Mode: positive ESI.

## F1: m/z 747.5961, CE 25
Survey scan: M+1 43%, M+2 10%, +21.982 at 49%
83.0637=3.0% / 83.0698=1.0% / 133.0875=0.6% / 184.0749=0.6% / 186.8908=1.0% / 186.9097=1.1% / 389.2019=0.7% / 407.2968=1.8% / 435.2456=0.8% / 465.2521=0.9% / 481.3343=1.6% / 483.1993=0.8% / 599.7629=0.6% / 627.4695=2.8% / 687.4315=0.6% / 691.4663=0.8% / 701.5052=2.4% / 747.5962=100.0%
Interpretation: No confident match or formula. RT = 290 s

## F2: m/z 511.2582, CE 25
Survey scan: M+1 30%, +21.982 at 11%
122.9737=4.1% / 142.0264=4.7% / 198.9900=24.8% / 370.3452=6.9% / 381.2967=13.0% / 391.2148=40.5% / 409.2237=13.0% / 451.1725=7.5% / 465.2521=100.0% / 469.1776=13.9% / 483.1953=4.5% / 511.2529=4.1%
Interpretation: Unknown. RT = 291 s

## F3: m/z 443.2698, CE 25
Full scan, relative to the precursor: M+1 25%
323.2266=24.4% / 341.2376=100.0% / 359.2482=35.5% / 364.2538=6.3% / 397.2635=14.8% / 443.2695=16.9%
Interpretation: No confident match or formula. RT = 287 s

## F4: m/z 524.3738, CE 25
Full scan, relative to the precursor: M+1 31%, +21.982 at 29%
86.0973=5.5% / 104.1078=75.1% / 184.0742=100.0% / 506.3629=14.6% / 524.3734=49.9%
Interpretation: Level 3: LPC 18:0 | C26H54NO7P | [M+H]+. RT = 291 s.
Peak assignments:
- 86.0973 C5H12N+
- 104.1078 C5H14NO+
- 184.0742 C5H15NO4P+
- 506.3629 C26H53NO6P+ (H2O lost)
- 524.3734 C26H55NO7P+ precursor

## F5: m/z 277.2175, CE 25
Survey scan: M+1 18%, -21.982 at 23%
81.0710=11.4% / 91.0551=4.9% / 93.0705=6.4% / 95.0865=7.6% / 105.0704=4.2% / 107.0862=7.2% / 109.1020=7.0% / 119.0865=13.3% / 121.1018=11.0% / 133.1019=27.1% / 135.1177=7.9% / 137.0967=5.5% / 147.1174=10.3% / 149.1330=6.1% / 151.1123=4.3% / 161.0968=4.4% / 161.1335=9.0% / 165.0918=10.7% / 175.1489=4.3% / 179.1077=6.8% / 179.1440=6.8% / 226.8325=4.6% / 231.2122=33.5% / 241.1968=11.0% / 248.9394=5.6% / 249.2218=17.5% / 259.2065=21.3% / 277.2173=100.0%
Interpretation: Ion formula C18H29O2+; adduct and structure open. RT = 281 s.
Peak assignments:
- 81.0710 C6H9+
- 91.0551 C7H7+
- 93.0705 C7H9+
- 95.0865 C7H11+
- 105.0704 C8H9+
- 107.0862 C8H11+
- 109.1020 C8H13+
- 119.0865 C9H11+
- 133.1019 C10H13+
- 135.1177 C10H15+
- 137.0967 C9H13O+
- 147.1174 C11H15+
- 149.1330 C11H17+
- 151.1123 C10H15O+
- 161.0968 C11H13O+
- 161.1335 C12H17+
- 165.0918 C10H13O2+
- 175.1489 C13H19+
- 179.1077 C11H15O2+ (C7H14 lost)
- 179.1440 C12H19O+ (C6H10O lost)
- 231.2122 C17H27+ (CH2O2 lost)
- 241.1968 C18H25+ (2 H2O lost)
- 277.2173 C18H29O2+ precursor

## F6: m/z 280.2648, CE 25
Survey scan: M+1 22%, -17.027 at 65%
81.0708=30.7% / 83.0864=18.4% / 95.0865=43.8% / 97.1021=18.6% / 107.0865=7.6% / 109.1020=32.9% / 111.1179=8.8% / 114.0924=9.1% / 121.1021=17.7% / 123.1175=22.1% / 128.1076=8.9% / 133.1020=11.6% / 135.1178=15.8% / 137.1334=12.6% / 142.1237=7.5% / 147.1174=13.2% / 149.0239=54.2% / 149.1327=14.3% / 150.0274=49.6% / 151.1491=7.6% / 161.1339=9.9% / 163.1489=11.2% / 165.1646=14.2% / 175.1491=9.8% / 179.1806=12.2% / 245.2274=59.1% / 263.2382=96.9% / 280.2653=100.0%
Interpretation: Ion formula C18H34NO+; adduct and structure open. RT = 282 s.
Peak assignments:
- 81.0708 C6H9+
- 83.0864 C6H11+
- 95.0865 C7H11+
- 97.1021 C7H13+
- 107.0865 C8H11+
- 109.1020 C8H13+
- 111.1179 C8H15+
- 114.0924 C6H12NO+
- 123.1175 C9H15+
- 128.1076 C7H14NO+
- 133.1020 C10H13+
- 135.1178 C10H15+
- 137.1334 C10H17+
- 142.1237 C8H16NO+
- 147.1174 C11H15+
- 149.1327 C11H17+
- 151.1491 C11H19+
- 163.1489 C12H19+
- 165.1646 C12H21+
- 179.1806 C13H23+
- 245.2274 C18H29+ (H2O + NH3 lost)
- 263.2382 C18H31O+ (NH3 lost)
- 280.2653 C18H34NO+ precursor

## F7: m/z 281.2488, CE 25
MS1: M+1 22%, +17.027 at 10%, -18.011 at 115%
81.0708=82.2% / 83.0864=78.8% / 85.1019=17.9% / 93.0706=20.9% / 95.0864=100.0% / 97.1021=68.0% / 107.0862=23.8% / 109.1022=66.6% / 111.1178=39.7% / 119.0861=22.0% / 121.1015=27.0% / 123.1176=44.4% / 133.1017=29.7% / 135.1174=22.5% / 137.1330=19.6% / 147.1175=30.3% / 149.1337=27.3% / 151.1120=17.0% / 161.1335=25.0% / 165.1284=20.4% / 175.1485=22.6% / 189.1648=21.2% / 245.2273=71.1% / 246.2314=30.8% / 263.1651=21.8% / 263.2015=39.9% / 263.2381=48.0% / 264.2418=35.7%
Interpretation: Ion formula C18H33O2+; adduct and structure open. RT = 292 s.
Peak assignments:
- 81.0708 C6H9+
- 83.0864 C6H11+
- 85.1019 C6H13+
- 93.0706 C7H9+
- 95.0864 C7H11+
- 97.1021 C7H13+
- 107.0862 C8H11+
- 109.1022 C8H13+
- 111.1178 C8H15+
- 119.0861 C9H11+
- 123.1176 C9H15+
- 133.1017 C10H13+
- 135.1174 C10H15+
- 137.1330 C10H17+
- 147.1175 C11H15+
- 149.1337 C11H17+
- 151.1120 C10H15O+
- 165.1284 C11H17O+
- 263.2381 C18H31O+ (H2O lost)

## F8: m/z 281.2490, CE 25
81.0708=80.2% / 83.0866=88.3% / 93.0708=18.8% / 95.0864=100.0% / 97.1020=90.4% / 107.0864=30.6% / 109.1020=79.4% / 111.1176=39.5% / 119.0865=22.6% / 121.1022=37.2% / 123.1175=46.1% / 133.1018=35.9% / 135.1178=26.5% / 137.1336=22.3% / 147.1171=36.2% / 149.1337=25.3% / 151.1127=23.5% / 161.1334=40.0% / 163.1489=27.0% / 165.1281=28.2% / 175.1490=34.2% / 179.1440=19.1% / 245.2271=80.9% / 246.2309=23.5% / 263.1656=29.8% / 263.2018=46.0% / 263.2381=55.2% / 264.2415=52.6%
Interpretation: Ion formula C18H33O2+; adduct and structure open. RT = 285 s.
Peak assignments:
- 81.0708 C6H9+
- 83.0866 C6H11+
- 93.0708 C7H9+
- 95.0864 C7H11+
- 97.1020 C7H13+
- 107.0864 C8H11+
- 109.1020 C8H13+
- 111.1176 C8H15+
- 119.0865 C9H11+
- 123.1175 C9H15+
- 133.1018 C10H13+
- 135.1178 C10H15+
- 137.1336 C10H17+
- 147.1171 C11H15+
- 149.1337 C11H17+
- 151.1127 C10H15O+
- 163.1489 C12H19+
- 165.1281 C11H17O+
- 179.1440 C12H19O+
- 263.2381 C18H31O+ (H2O lost)

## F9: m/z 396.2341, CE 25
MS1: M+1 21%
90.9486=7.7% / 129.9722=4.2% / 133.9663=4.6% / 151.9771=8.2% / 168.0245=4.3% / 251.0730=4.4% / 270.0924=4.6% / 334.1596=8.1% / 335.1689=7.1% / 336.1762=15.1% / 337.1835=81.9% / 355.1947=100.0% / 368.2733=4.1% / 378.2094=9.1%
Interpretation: No confident match or formula. RT = 289 s

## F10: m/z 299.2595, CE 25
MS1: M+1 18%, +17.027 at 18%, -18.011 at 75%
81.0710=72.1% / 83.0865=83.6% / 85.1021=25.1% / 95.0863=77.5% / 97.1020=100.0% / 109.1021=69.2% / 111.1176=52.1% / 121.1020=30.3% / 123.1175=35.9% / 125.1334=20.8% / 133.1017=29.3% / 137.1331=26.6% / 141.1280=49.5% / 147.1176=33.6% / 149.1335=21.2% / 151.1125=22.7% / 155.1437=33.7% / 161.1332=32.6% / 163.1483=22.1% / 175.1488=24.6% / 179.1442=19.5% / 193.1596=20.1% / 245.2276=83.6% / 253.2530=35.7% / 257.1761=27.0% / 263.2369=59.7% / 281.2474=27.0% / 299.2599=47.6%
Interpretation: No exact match. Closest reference: FA 18:2 ([M+H]+ 281.2475), shifted by +18.0106 (+H2O). That gives C18H35O3+. Probably water added: a hydrated form, or a less dehydrated ion of the same compound; the site is not known. Treat the relationship as a lead only. RT = 281 s.
Peak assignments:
- 81.0710 C6H9+
- 83.0865 C6H11+
- 85.1021 C6H13+
- 95.0863 C7H11+
- 97.1020 C7H13+
- 109.1021 C8H13+
- 111.1176 C8H15+
- 123.1175 C9H15+
- 125.1334 C9H17+
- 133.1017 C10H13+
- 137.1331 C10H17+
- 141.1280 C9H17O+
- 147.1176 C11H15+
- 149.1335 C11H17+
- 151.1125 C10H15O+
- 155.1437 C10H19O+
- 161.1332 C12H17+
- 245.2276 C18H29+ (3 H2O lost)
- 299.2599 C18H35O3+ precursor

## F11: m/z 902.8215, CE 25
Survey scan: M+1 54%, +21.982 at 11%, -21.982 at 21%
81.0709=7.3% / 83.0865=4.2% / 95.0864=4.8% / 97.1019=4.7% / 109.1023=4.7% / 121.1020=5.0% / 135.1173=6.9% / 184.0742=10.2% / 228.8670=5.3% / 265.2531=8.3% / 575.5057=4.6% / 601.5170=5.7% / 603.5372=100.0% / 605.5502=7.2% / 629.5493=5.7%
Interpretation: [M+NH4]+ of TG 54:3, C57H104O6 (rule-based lipid annotation). RT = 283 s.
Peak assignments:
- 81.0709 C6H9+
- 83.0865 C6H11+
- 95.0864 C7H11+
- 97.1019 C7H13+
- 109.1023 C8H13+
- 135.1173 C10H15+
- 603.5372 C39H71O4+

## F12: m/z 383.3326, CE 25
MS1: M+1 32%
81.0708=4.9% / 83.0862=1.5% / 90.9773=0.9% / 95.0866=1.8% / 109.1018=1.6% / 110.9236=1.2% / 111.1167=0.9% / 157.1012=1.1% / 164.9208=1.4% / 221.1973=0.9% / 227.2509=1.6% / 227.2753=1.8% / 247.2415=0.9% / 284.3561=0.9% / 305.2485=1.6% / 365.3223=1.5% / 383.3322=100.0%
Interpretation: Ion formula C27H43O+; adduct and structure open. RT = 283 s.
Peak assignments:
- 81.0708 C6H9+
- 83.0862 C6H11+
- 95.0866 C7H11+
- 109.1018 C8H13+
- 227.2753 C16H35+
- 365.3223 C27H41+ (H2O lost)
- 383.3322 C27H43O+ precursor
Chance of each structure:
- 3,5-cholestadien-7-one, CC(C)CCCC(C)C1CCC2C3C(=O)C=C4C=CCCC4(C)C3CCC12C as [M+H]+ 0.18
- CC(C)CCCC(C)C1CCC2C3C(C=O)=C4C=CCCC4(C)C3CCC12C as [M+H]+ 0.08
- 7-Oxocholesterol, CC(C)CCCC(C)C1CCC2C3C(=O)C=C4CC(O)CCC4(C)C3CCC12C as [M+H-H2O]+ 0.05
- something else 0.69

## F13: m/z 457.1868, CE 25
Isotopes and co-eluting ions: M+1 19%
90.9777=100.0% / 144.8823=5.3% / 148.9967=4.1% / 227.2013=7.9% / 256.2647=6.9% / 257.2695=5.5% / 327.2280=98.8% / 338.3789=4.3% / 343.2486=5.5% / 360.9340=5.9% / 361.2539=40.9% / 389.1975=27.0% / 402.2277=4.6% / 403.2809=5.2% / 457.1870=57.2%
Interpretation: No annotation. RT = 287 s

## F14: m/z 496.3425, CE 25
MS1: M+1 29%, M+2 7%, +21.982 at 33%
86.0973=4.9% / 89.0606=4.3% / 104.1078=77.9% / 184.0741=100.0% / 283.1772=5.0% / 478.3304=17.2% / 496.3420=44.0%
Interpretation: Level 3: LPC 16:0 | C24H50NO7P | [M+H]+. RT = 286 s.
Peak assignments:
- 86.0973 C5H12N+
- 104.1078 C5H14NO+
- 184.0741 C5H15NO4P+
- 496.3420 C24H51NO7P+ precursor

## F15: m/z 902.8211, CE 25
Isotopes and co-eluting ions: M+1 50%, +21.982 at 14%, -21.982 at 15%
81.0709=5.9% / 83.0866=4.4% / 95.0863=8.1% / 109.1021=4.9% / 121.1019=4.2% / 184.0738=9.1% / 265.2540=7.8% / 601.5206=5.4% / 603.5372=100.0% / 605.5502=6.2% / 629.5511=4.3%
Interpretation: triacylglycerol; TG 54:3; C57H104O6; [M+NH4]+. RT = 291 s.
Peak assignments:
- 81.0709 C6H9+
- 83.0866 C6H11+
- 95.0863 C7H11+
- 109.1021 C8H13+
- 265.2540 C18H33O+
- 603.5372 C39H71O4+

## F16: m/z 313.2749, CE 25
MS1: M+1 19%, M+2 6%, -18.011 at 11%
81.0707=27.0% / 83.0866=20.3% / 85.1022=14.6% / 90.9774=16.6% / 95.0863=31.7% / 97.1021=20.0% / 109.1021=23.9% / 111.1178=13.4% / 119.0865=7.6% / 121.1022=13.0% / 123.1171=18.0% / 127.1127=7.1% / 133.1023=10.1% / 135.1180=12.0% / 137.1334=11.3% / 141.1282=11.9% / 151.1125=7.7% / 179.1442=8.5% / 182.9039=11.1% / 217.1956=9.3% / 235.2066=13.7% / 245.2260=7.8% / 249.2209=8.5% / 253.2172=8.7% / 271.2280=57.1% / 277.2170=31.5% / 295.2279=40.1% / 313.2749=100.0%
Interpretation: Ion formula C19H37O3+; adduct and structure open. RT = 283 s.
Peak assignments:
- 81.0707 C6H9+
- 83.0866 C6H11+
- 85.1022 C6H13+
- 95.0863 C7H11+
- 97.1021 C7H13+
- 109.1021 C8H13+
- 111.1178 C8H15+
- 119.0865 C9H11+
- 123.1171 C9H15+
- 127.1127 C8H15O+
- 133.1023 C10H13+
- 135.1180 C10H15+
- 137.1334 C10H17+
- 141.1282 C9H17O+
- 151.1125 C10H15O+
- 235.2066 C16H27O+ (C3H10O2 lost)
- 271.2280 C16H31O3+ (C3H6 lost)
- 313.2749 C19H37O3+ precursor

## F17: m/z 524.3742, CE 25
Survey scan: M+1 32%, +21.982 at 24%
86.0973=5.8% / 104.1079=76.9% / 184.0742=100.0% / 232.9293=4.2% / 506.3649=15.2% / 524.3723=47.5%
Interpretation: Level 3: LPC 18:0 | C26H54NO7P | [M+H]+. RT = 283 s.
Peak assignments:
- 86.0973 C5H12N+
- 104.1079 C5H14NO+
- 184.0742 C5H15NO4P+
- 506.3649 C26H53NO6P+ (H2O lost)
- 524.3723 C26H55NO7P+ precursor

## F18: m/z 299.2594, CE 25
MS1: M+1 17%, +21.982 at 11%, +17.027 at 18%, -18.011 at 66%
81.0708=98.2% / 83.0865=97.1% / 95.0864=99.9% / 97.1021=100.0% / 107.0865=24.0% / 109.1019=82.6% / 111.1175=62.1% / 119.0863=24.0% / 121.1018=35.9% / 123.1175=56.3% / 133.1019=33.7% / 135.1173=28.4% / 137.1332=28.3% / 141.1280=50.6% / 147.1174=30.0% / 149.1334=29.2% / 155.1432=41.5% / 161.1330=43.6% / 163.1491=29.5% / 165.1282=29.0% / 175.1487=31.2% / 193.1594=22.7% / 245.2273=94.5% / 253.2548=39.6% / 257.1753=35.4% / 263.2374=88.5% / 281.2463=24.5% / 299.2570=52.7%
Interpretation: Level 3: related to FA 18:2, with +H2O (+18.0106 Da). Ion formula C18H35O3+. Probably water added: a hydrated form, or a less dehydrated ion of the same compound; the site is not known. The scaffold is a hypothesis. RT = 288 s.
Peak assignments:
- 81.0708 C6H9+
- 83.0865 C6H11+
- 95.0864 C7H11+
- 97.1021 C7H13+
- 107.0865 C8H11+
- 109.1019 C8H13+
- 111.1175 C8H15+
- 119.0863 C9H11+
- 123.1175 C9H15+
- 133.1019 C10H13+
- 135.1173 C10H15+
- 137.1332 C10H17+
- 141.1280 C9H17O+
- 147.1174 C11H15+
- 149.1334 C11H17+
- 161.1330 C12H17+
- 163.1491 C12H19+
- 299.2570 C18H35O3+ precursor

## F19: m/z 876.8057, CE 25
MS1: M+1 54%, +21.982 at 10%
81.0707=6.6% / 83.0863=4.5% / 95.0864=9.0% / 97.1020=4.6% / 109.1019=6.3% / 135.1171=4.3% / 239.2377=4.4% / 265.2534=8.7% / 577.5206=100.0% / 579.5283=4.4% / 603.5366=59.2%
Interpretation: Level 3: TG 52:2 | C55H102O6 | [M+NH4]+. RT = 286 s.
Peak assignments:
- 81.0707 C6H9+
- 83.0863 C6H11+
- 95.0864 C7H11+
- 97.1020 C7H13+
- 109.1019 C8H13+
- 135.1171 C10H15+

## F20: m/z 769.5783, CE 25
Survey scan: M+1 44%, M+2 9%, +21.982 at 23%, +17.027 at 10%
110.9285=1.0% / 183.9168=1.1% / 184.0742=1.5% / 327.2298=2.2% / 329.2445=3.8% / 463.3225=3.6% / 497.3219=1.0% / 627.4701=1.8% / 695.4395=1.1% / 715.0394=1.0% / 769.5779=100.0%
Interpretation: Unknown. RT = 293 s

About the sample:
Mass spectrometer: Thermo Q Exactive Plus Orbitrap
Study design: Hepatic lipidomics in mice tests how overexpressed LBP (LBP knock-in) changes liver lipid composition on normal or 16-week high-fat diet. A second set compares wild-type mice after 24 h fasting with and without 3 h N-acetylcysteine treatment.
Run type: pooled QC
Method: positive mode, reversed phase C18
Sample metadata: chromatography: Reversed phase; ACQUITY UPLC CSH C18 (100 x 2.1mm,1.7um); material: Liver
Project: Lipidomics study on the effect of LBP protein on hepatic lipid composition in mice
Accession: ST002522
